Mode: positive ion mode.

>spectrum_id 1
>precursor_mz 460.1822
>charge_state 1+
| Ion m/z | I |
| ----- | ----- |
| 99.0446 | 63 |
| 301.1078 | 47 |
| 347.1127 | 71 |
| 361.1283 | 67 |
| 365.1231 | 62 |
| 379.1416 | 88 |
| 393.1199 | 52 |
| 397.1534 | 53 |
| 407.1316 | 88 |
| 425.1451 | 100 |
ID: C20H30NO11+; most likely C20H26O11 as [M+NH4]+. No structure assigned. (p = 0.94). tR 4.2 min.
Assigned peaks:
99.0446: C5H7O2+
301.1078: C17H17O5+ (loss of C3H13NO6)
347.1127: C18H19O7+ (loss of C2H11NO4)
361.1283: C19H21O7+ (loss of CH9NO4)
393.1199: C19H21O9+ (loss of CH9NO2)
425.1451: C20H25O10+ (loss of H2O + NH3)

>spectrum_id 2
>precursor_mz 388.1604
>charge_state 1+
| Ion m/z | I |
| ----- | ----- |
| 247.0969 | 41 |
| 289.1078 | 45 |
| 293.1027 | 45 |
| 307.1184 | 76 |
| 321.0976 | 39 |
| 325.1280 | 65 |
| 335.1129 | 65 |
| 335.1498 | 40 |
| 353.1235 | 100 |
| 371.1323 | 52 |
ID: Composition C17H26NO9+; not identified further. Class: Prenol lipids. (p = 1.00). tR 4.2 min.
Assigned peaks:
247.0969: C14H15O4+ (loss of C3H11NO5)
289.1078: C16H17O5+ (loss of CH9NO4)
293.1027: C15H17O6+ (loss of C2H9NO3)
307.1184: C16H19O6+ (loss of CH7NO3)
321.0976: C16H17O7+ (loss of CH9NO2)
335.1129: C17H19O7+ (loss of 2 H2O + NH3)
353.1235: C17H21O8+ (loss of H2O + NH3)

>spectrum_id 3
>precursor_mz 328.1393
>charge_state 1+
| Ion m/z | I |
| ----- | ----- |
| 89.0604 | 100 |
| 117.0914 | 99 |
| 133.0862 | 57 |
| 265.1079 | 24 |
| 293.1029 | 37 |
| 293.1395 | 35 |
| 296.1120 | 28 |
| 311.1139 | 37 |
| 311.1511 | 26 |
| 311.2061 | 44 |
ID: Composition C15H22NO7+; not identified further. (p = 1.00). tR 4.2 min.
Assigned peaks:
89.0604: C4H9O2+
117.0914: C6H13O2+
133.0862: C6H13O3+ (loss of C9H9NO4)
265.1079: C14H17O5+ (loss of CH5NO2)
293.1029: C15H17O6+ (loss of H2O + NH3)
311.1139: C15H19O7+ (loss of NH3)

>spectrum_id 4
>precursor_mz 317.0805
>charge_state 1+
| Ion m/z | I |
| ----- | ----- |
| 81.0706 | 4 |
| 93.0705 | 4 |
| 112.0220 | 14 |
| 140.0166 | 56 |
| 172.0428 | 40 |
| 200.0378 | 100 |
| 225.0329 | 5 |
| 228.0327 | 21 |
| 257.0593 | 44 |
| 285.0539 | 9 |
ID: C12H17N2O6S+; most likely C12H16N2O6S as [M+H]+. No structure assigned. Class: Carboxylic acids and derivatives. (p = 0.97). tR 4.2 min.
Assigned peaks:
81.0706: C6H9+
93.0705: C7H9+
112.0220: C5H6NS+
140.0166: C6H6NOS+ (loss of C6H11NO5)
172.0428: C7H10NO2S+ (loss of C5H7NO4)
200.0378: C8H10NO3S+ (loss of C4H7NO3)
225.0329: C9H9N2O3S+ (loss of C3H8O3)
228.0327: C9H10NO4S+ (loss of C3H7NO2)
257.0593: C10H13N2O4S+ (loss of C2H4O2)
Structure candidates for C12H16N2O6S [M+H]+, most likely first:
COC(=O)CNC(=O)C1CSC2(C(=O)OC)CCC(=O)N12 (in silico), p=11%
not listed, p=89%

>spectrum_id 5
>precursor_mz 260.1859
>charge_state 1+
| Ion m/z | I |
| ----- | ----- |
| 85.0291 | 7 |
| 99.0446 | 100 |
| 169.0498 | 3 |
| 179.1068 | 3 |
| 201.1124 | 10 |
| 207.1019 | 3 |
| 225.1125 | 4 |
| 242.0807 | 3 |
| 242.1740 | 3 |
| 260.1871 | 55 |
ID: Composition C13H26NO4+; not identified further. (p = 1.00). tR 4.2 min.
Assigned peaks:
85.0291: C4H5O2+ (loss of C9H21NO2)
99.0446: C5H7O2+ (loss of C8H19NO2)
201.1124: C10H17O4+ (loss of C3H9N)
260.1871: C13H26NO4+ precursor

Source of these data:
Source given for the study: environmental samples
Instrument: Q Exactive
Extract: solid-phase extraction, PPL cartridge
Setting: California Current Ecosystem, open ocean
Material: seawater dissolved organic matter
Dataset: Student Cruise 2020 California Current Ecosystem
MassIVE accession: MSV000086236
